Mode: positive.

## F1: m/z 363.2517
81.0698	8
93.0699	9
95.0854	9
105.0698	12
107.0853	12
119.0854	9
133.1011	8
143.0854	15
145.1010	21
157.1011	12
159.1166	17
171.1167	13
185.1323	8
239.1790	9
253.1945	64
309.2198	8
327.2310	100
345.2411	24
Fragment formulas: 345.2411 C22H33O3+, 327.2310 C22H31O2+, 253.1945 C19H25+, 159.1166 C12H15+, 145.1010 C11H13+, 143.0854 C11H11+. Ion formula C22H35O4+; adduct and structure open. Likely class: Steroids and steroid derivatives. Confidence 0.99. Retention 342 s.

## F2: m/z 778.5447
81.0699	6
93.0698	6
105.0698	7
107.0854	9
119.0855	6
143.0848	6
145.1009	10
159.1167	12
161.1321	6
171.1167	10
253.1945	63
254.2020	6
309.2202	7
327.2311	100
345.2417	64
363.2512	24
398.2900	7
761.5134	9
Ion C44H76NO10+, likely [2M+NH4]+ of C22H36O5; structure open. Likely class: Steroids and steroid derivatives. Another ion of the same compound would help confirm this. Confidence 0.90. Retention 343 s.

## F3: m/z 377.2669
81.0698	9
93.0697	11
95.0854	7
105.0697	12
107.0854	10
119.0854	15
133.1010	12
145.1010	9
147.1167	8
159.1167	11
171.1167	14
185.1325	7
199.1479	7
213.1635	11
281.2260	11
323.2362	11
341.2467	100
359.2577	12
Peaks explained: 359.2577 C23H35O3+, 341.2467 C23H33O2+, 171.1167 C13H15+, 119.0854 C9H11+. Ion formula C23H37O4+; adduct and structure open. Likely class: Steroids and steroid derivatives. Confidence 1.00. Retention 345 s.

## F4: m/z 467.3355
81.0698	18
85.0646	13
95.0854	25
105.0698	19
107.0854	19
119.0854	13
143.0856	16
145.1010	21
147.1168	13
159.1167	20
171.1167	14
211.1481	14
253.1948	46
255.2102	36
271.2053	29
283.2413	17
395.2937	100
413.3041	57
Fragments: 413.3041 C27H41O3+, 395.2937 C27H39O2+, 255.2102 C19H27+, 253.1948 C19H25+, 145.1010 C11H13+, 95.0854 C7H11+. Ion C27H47O6+, likely [M+H]+ of C27H46O6; structure open. Likely class: Steroids and steroid derivatives. Confidence 0.98. Retention 348 s.
Structure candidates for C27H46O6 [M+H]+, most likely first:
CC(CCC(O)C(C)C1C(O)CC2C3C(O)CC4CC(O)CCC4(C)C3CCC21C)C(=O)O 23%
CC(CCC(O)C(C)C1CCC2C3C(O)CC4CC(O)CCC4(C)C3CC(O)C12C)C(=O)O 13%
CC(CCC(O)C(C)C1CC(O)C2C3C(O)CC4CC(O)CCC4(C)C3CCC12C)C(=O)O 5%
not listed 59%

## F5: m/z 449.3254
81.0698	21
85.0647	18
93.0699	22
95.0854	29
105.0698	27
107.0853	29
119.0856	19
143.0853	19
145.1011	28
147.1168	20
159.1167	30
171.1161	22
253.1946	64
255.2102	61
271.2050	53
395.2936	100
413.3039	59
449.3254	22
Fragment formulas: 413.3039 C27H41O3+, 395.2936 C27H39O2+, 271.2050 C19H27O+, 159.1167 C12H15+, 107.0853 C8H11+, 95.0854 C7H11+. Level 3: related to the [M+H-H2O]+ ion of cholic acid, CC(CCC(=O)O)C1CCC2C3C(O)CC4CC(O)CCC4(C)C3CC(O)C12C, with +C3H6O (+58.0419 Da). Ion formula C27H45O5+. The scaffold is a hypothesis. Retention 348 s.

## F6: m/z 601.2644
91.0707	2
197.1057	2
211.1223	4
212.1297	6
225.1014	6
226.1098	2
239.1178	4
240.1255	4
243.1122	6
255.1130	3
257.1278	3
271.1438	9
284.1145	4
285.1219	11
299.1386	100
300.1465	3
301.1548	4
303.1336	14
Assigned ions: 303.1336 C16H19N2O4+, 299.1386 C17H19N2O3+, 285.1219 C16H17N2O3+, 271.1438 C16H19N2O2+, 243.1122 C14H15N2O2+, 225.1014 C14H13N2O+. Ion formula C33H37N4O7+; adduct and structure open. Likely class: Tetrapyrroles and derivatives. Confidence 0.95. Retention 352 s.

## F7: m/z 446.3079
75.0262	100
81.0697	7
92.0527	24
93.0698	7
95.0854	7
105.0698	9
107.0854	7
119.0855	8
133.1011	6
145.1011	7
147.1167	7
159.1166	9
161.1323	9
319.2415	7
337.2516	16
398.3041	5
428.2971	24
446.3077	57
Main product ions: 428.2971 C27H42NOS+, 337.2516 C24H33O+, 92.0527 C3H10NS+, 75.0262 C3H7S+. Level 3: related to the [M+H-2H2O]+ ion of Met-bMCA, CSCCC(NC(=O)CCC(C)C1CCC2C3C(O)C(O)C4CC(O)CCC4(C)C3CCC12C)C(=O)O, with -C2H2O2 (-58.0055 Da). Ion formula C27H44NO2S+. The link is tentative. Retention 353 s.

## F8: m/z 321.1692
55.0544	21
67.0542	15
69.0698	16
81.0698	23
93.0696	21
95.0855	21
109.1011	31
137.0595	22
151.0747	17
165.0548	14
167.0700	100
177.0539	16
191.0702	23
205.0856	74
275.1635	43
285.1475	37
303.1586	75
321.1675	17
Ion formula C18H25O5+; adduct and structure open. Confidence 0.93. Retention 357 s.

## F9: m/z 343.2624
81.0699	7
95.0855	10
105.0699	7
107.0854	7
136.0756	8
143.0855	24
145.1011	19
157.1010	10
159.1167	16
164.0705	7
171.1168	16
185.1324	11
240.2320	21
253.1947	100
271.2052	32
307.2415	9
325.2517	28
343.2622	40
Fragments: 325.2517 C23H33O+, 271.2052 C19H27O+, 253.1947 C19H25+. Ion formula C23H35O2+; adduct and structure open. Likely class: Steroids and steroid derivatives. Confidence 1.00. Retention 367 s.

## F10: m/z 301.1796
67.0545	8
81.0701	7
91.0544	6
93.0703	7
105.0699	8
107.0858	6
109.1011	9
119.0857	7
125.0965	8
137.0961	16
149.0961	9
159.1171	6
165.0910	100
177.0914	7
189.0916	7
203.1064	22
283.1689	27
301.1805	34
Assigned ions: 283.1689 C19H23O2+, 203.1064 C13H15O2+, 165.0910 C10H13O2+. Ion formula C19H25O3+; adduct and structure open. Confidence 0.96. Retention 367 s.

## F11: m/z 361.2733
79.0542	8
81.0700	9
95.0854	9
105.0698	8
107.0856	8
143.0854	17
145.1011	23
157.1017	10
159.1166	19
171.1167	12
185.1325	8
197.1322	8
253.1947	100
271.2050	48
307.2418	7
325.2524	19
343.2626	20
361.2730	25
Main product ions: 271.2050 C19H27O+, 171.1167 C13H15+, 159.1166 C12H15+, 157.1017 C12H13+, 145.1011 C11H13+, 143.0854 C11H11+. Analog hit: diosgenin | CC1CCC2(OC1)OC1CC3C4CC=C5CC(O)CCC5(C)C4CCC3(C)C1C2C | [M+H]+ | delta -54.0470 | -C4H6. So [M+H]+ of C23H36O3. The formula is firmer than the structure. Retention 367 s.

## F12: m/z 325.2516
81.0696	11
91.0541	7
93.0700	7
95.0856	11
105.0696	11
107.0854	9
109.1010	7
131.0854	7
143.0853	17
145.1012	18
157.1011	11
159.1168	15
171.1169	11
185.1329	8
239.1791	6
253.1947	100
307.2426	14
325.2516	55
Assigned ions: 253.1947 C19H25+, 145.1012 C11H13+, 143.0853 C11H11+. Ion formula C23H33O+; adduct and structure open. Likely class: Steroids and steroid derivatives. Confidence 1.00. Possibly an in-source product of F9. Retention 368 s.

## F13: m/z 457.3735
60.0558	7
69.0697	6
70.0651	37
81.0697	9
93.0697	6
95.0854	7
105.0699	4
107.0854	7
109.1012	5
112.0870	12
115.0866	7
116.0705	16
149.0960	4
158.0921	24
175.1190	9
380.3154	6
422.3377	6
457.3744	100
Main product ions: 158.0921 C6H12N3O2+, 70.0651 C4H8N+. Ion C24H49N4O4+, likely [M+H]+ of C24H48N4O4; structure open. Likely class: Carboxylic acids and derivatives. Confidence 0.96. Retention 375 s.
Structure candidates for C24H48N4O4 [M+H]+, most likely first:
CCCCCCCCCCCCCCCC(O)CC(=O)NC(CCCNC(=N)N)C(=O)O (in silico) 8%
CCCCCCC(O)CCCCCCCCCCC(=O)NC(CCCNC(=N)N)C(=O)O (in silico) 7%
not listed 85%

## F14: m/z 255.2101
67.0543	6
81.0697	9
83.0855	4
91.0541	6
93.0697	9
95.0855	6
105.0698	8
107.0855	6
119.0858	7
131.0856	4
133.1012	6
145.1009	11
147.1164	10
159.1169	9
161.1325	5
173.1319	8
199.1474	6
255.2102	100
Peaks explained: 173.1319 C13H17+, 159.1169 C12H15+, 147.1164 C11H15+, 145.1009 C11H13+, 93.0697 C7H9+, 81.0697 C6H9+. Ion formula C19H27+; adduct and structure open. Likely class: Steroids and steroid derivatives. Confidence 1.00. Retention 377 s.

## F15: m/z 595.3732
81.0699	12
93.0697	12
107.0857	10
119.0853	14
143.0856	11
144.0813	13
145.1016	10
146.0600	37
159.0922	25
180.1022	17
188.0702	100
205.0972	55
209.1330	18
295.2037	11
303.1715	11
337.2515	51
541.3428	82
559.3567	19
Main product ions: 541.3428 C35H45N2O3+, 337.2515 C24H33O+, 205.0972 C11H13N2O2+, 188.0702 C11H10NO2+. Tentative: Trp-CA (C35H50N2O6, [M+H]+), CC(CCC(=O)NC(Cc1c[nH]c2ccccc12)C(=O)O)C1CCC2C3C(O)CC4CC(O)CCC4(C)C3CC(O)C12C, or a close isomer. The spectrum does not separate it from Trp-bMCA (CC(CCC(=O)NC(Cc1c[nH]c2ccccc12)C(=O)O)C1CCC2C3C(O)C(O)C4CC(O)CCC4(C)C3CCC12C). Retention 378 s.

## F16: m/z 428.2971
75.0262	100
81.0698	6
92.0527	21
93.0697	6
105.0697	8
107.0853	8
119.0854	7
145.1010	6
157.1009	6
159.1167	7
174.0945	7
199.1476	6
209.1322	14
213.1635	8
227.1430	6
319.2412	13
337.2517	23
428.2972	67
Main product ions: 337.2517 C24H33O+, 92.0527 C3H10NS+, 75.0262 C3H7S+. Best ion formula, uncertain: C27H42NOS+. Confidence 0.51. Retention 379 s.

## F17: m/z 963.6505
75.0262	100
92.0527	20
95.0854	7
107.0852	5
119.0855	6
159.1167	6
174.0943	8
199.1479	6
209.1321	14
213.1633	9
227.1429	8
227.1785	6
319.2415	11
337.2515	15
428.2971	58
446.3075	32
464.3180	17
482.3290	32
Main product ions: 482.3290 C27H48NO4S+, 446.3075 C27H44NO2S+, 428.2971 C27H42NOS+, 75.0262 C3H7S+. Ion formula C54H95N2O8S2+; adduct and structure open. Likely class: Steroids and steroid derivatives. Confidence 0.92. Retention 379 s.
Structure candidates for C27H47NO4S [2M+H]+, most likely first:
CSCCNC(=O)CCC(C)C1CCC2C3C(O)CC4CC(O)CCC4(C)C3CC(O)C12C 30%
CSCCNC(=O)CCC(C)C1CCC2C3C(O)C(O)C4CC(O)CCC4(C)C3CCC12C 6%
not listed 64%

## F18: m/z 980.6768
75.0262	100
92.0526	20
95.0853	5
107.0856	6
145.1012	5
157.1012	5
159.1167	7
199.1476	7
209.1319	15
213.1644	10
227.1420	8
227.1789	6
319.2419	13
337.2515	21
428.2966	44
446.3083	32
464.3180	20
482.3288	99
Ion C54H98N3O8S2+, likely [2M+NH4]+ of C27H47NO4S; structure open. Likely class: Steroids and steroid derivatives. Another ion of the same compound would help confirm this. Confidence 0.92. Retention 379 s.

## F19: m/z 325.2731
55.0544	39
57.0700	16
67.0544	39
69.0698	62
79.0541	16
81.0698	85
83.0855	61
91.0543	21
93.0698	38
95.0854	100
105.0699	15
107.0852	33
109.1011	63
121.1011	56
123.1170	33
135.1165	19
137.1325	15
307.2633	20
Fragments: 109.1011 C8H13+, 95.0854 C7H11+, 81.0698 C6H9+, 69.0698 C5H9+. Ion formula C20H37O3+; adduct and structure open. Confidence 1.00. Retention 389 s.

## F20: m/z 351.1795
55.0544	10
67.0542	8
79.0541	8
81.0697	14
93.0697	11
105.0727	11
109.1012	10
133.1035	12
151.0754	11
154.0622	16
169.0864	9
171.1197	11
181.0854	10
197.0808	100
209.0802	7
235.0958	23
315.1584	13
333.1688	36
Peaks explained: 333.1688 C19H25O5+, 197.0808 C10H13O4+. Ion C19H27O6+, likely [M+H]+ of C19H26O6; structure open. Likely class: Prenol lipids. Confidence 0.75. Retention 391 s.

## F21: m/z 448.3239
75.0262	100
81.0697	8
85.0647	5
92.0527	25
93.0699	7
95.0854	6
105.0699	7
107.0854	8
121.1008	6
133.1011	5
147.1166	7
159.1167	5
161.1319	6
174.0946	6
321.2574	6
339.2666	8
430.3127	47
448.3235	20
Peaks explained: 430.3127 C27H44NOS+, 339.2666 C24H35O+, 107.0854 C8H11+, 92.0527 C3H10NS+, 81.0697 C6H9+, 75.0262 C3H7S+. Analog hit: Met-HDCA | CSCCC(NC(=O)CCC(C)C1CCC2C3CC(O)C4CC(O)CCC4(C)C3CCC12C)C(=O)O | [M+H-H2O]+ | delta -58.0055 | -C2H2O2. That gives C27H46NO2S+. The link is tentative. Retention 394 s.

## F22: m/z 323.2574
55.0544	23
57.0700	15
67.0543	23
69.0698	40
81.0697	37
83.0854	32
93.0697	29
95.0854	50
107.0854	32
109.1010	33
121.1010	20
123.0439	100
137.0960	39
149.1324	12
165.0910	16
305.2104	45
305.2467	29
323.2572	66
Assigned ions: 137.0960 C9H13O+, 123.0439 C7H7O2+, 109.1010 C8H13+, 95.0854 C7H11+, 81.0697 C6H9+, 69.0698 C5H9+. Ion formula C20H35O3+; adduct and structure open. Confidence 1.00. Retention 395 s.

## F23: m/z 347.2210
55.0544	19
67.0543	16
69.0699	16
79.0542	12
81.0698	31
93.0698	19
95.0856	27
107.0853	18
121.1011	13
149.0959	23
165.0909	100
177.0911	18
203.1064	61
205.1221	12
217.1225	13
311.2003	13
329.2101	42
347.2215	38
Peaks explained: 329.2101 C21H29O3+, 203.1064 C13H15O2+, 165.0909 C10H13O2+. Ion C21H31O4+, likely [M+H]+ of C21H30O4; structure open. Confidence 0.93. Retention 396 s.
Structure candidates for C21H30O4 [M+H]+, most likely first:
Cc1c(C)c2c(c(C)c1O)C=CC(C)(CCCC(C)CCC(=O)O)O2 (in silico) 13%
not listed 87%

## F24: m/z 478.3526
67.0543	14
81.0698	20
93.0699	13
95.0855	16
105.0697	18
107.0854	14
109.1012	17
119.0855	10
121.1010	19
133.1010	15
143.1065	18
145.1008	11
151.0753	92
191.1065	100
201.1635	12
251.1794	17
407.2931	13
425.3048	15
Fragment formulas: 191.1065 C12H15O2+, 151.0753 C9H11O2+. Ion C28H48NO5+, likely [M+NH4]+ of C28H44O5; structure open. Likely class: Prenol lipids. Confidence 0.95. Retention 399 s.

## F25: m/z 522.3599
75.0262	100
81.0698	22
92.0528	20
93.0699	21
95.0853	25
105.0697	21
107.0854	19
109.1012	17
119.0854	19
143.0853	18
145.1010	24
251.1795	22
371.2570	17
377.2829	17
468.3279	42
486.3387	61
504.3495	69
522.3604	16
Main product ions: 504.3495 C30H50NO3S+, 75.0262 C3H7S+. Best ion formula, uncertain: C30H52NO4S+. Confidence 0.59. Retention 402 s.

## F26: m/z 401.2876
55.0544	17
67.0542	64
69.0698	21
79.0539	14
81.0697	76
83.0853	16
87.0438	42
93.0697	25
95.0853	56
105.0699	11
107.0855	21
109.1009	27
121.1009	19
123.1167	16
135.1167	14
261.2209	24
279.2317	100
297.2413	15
Assigned ions: 279.2317 C18H31O2+, 81.0697 C6H9+, 67.0542 C5H7+. Best ion formula, uncertain: C22H41O6+. Confidence 0.69. Retention 403 s.

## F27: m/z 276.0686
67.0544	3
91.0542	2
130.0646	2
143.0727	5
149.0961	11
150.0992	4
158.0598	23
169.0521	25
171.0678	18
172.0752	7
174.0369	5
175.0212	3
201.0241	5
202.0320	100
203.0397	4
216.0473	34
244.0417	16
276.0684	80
Main product ions: 244.0417 C13H10NO2S+, 216.0473 C12H10NOS+, 202.0320 C11H8NOS+, 174.0369 C10H8NS+, 172.0752 C11H10NO+, 158.0598 C10H8NO+. Ion formula C14H14NO3S+; adduct and structure open. Confidence 0.99. Retention 403 s.

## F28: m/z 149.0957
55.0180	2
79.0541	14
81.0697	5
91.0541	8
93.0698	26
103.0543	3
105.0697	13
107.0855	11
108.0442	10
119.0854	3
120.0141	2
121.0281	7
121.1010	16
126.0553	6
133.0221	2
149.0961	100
Fragment formulas: 121.1010 C9H13+, 93.0698 C7H9+. Ion formula C10H13O+; adduct and structure open. Confidence 1.00. Retention 405 s.

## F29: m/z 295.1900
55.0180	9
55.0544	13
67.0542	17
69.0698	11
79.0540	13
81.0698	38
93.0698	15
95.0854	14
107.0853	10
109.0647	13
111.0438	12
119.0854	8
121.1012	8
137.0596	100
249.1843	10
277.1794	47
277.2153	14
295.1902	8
Assigned ions: 277.1794 C17H25O3+, 137.0596 C8H9O2+. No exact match. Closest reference: FA 18:2;O3 ([M+H-2H2O]+ 293.2111), shifted by +1.9793 (+O -CH2). Ion formula C17H27O4+. The formula is firmer than the structure. Retention 408 s.

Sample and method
Sample origin: Mus musculus
Instrument: Q Exactive
This injection: extract: 70% methanol; material: cecum
Data set: BAAT knockout mouse metabolome
